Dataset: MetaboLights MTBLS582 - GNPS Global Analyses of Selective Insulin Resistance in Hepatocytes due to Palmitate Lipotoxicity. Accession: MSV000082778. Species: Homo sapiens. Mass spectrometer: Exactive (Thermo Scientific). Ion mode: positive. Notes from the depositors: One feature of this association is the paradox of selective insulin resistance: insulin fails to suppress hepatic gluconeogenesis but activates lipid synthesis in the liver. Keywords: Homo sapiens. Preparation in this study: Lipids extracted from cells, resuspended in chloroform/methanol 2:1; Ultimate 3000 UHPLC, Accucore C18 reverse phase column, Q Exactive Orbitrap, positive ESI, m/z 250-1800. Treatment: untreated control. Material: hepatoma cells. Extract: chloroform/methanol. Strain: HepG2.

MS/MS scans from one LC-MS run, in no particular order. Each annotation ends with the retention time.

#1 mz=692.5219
Major | 184.0732 [C5H15NO4P+],198.0886 [C10H14O4+•]
Moderate | 86.0969 [C5H12N+],226.9508,139.0155 [C3H8O4P+],216.9222
Minor | 124.9994,163.1799,90.9774,410.8553,424.2042,158.9634,247.2670
Result: PC 29:0, C37H74NO8P, [M+H]+; phosphatidylcholine by its class-specific fragments. Elutes at 13.1 min.

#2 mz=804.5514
Major | 184.0733 [C5H15NO4P+]
Moderate | 86.0971 [C5H12N+],621.4872 [C34H70O7P+],146.9815
Minor | 125.0000 [C2H6O4P+],92.1112,598.0677,745.4780,597.9766,132.0887,95.0856,95.8556,241.0824,156.8717
Result: Ion C46H79NO8P+, likely [M+H]+ of C46H78NO8P; structure open. Class: Glycerophospholipids. Elutes at 13.6 min.

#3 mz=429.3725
Major | 165.0909 [C10H13O2+]
Moderate | 163.1116 [C11H15O+],429.3718 [C29H49O2+ precursor],191.1066 [C12H15O2+],177.0909 [C11H13O2+],205.1222 [C13H17O2+],85.1015 [C6H13+],149.0962 [C10H13O+],219.1392 [C14H19O2+]
Minor | 95.0861 [C7H11+],109.1016,175.1116,201.1253,345.8775,399.1558,81.0705,215.1430,213.7902,303.9605,397.0838,247.1674
Result: Ion formula C29H49O2+; adduct and structure open. Class: Prenol lipids. Elutes at 12.5 min.
Chance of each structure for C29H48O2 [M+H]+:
  Cc1c(C)c2c(c(C)c1O)CCC(C)(C=CCC(C)CCCC(C)CCCC(C)C)O2, p=0.26
  none of these, p=0.74

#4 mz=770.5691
Major | 198.0889 [C6H17NO4P+],184.0734 [C5H15NO4P+]
Moderate | 226.9507,86.0972 [C5H12N+],139.0151 [C3H8O4P+]
Minor | 199.0923,158.9640,90.9771,146.9822,606.9686,163.1360,162.9556,756.5903,142.0223,204.8840
Result: Ion formula probably C43H81NO8P+. Elutes at 12.7 min.

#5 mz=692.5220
Major | 198.0889 [C6H17NO4P+],184.0733 [C5H15NO4P+]
Moderate | 139.0153 [C3H8O4P+],86.0971 [C5H12N+]
Minor | 226.9507,216.9230,158.9643,648.5740,92.1112
Result: Ion formula C37H75NO8P+; adduct and structure open. Class: Glycerophospholipids. Elutes at 12.4 min.
Chance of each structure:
  CCCCCCCCCCCCCC(=O)OCC(COP(=O)(OC)OCC[N+](C)(C)C)OC(=O)CCCCCCCCCCCCC as [M]+, p=0.30
  CCCCCCCCCCCCCCCCCC(=O)OCC(COP(=O)([O-])OCCC[N+](C)(C)C)OC(=O)CCCCCCCCC as [M+H]+, p=0.19
  none of these, p=0.51

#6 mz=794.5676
Major | 198.0888 [C6H17NO4P+],146.9816,184.0735 [C5H15NO4P+],86.0970 [C5H12N+]
Moderate | 543.4332,667.4281,726.4991 [C44H71O6P+•],139.0154 [C3H8O4P+],611.5002
Minor | 521.4603,792.1641,336.2296,457.8633,728.5298,390.4785,377.4562,448.0389,191.0755,97.1016,130.0811
Result: Ion formula probably C45H81NO8P+. Elutes at 13.6 min.

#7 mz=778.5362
Major | 184.0733
Moderate | 146.9819 [C2H5NaO4P+],595.4683,86.0970 [C5H12N+]
Minor | 513.4226,125.0001,573.4871,299.0621,574.9672,185.1151
Result: Ion formula C42H78NNaO8P+; adduct and structure open. Class: Glycerophospholipids. Elutes at 12.8 min.

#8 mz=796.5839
Major | 198.0888 [C6H17NO4P+],184.0732 [C5H15NO4P+]
Moderate | 86.0970 [C5H12N+],146.9817,545.4556,669.4495 [C37H66O8P+],728.5132,139.0152 [C3H8O4P+]
Minor | 523.4687,92.1039,95.0859,716.2531,339.9073,277.0936,170.0891,344.2249,478.0840,318.1938,157.8099
Result: Ion C45H83NO8P+, likely [M+H]+ of C45H82NO8P; structure open. Class: Glycerophospholipids. Elutes at 13.5 min.
Chance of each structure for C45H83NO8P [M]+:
  CCCCCC=CCC=CCC=CCC=CCCCC(=O)OC(COC(=O)CCCCCCCCCCCCCCC)COP(=O)(OC)OCC[N+](C)(C)C (in silico), p=0.06
  CCCCCC=CCC=CCCCCCCCC(=O)OCC(COP(=O)(OC)OCC[N+](C)(C)C)OC(=O)CCCCCCCC=CCC=CCCCCC (in silico), p=0.06
  none of these, p=0.88

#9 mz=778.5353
Major | 184.0732 [C5H15NO4P+]
Moderate | 86.0968 [C5H12N+],146.9815,595.4663
Minor | 568.9871,124.9996,381.2341,263.8631,100.1021
Result: Ion C44H77NO8P+, likely [M+H]+ of C44H76NO8P; structure open. Class: Glycerophospholipids. Elutes at 12.4 min.

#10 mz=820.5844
Major | 198.0886 [C10H14O4+•]
Moderate | 146.9812,569.4531,184.0727,86.0970 [C5H12N+],693.4451,195.0359,139.0152 [C3H8O4P+],116.9680
Minor | 547.4719,488.9395,100.0219,752.5214,90.9781,361.7625,136.9388
Result: Ion formula probably C47H83NO8P+. Elutes at 13.2 min.

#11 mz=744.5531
Major | 198.0888 [C6H17NO4P+],184.0732 [C5H15NO4P+]
Moderate | 86.0970 [C5H12N+],139.0154 [C3H8O4P+]
Minor | 603.5308,200.9520
Result: Ion C41H79NO8P+, likely [M+H]+ of C41H78NO8P; structure open. Elutes at 12.8 min.

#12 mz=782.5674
Major | 184.0732
Moderate | 146.9816 [C2H5NaO4P+],86.0970 [C5H12N+],599.4987
Minor | 577.5148,124.9998,723.4913,782.5651 [C42H82NNaO8P+ precursor],95.0861
Result: Ion formula C42H82NNaO8P+; adduct and structure open. Class: Glycerophospholipids. Elutes at 13.0 min.
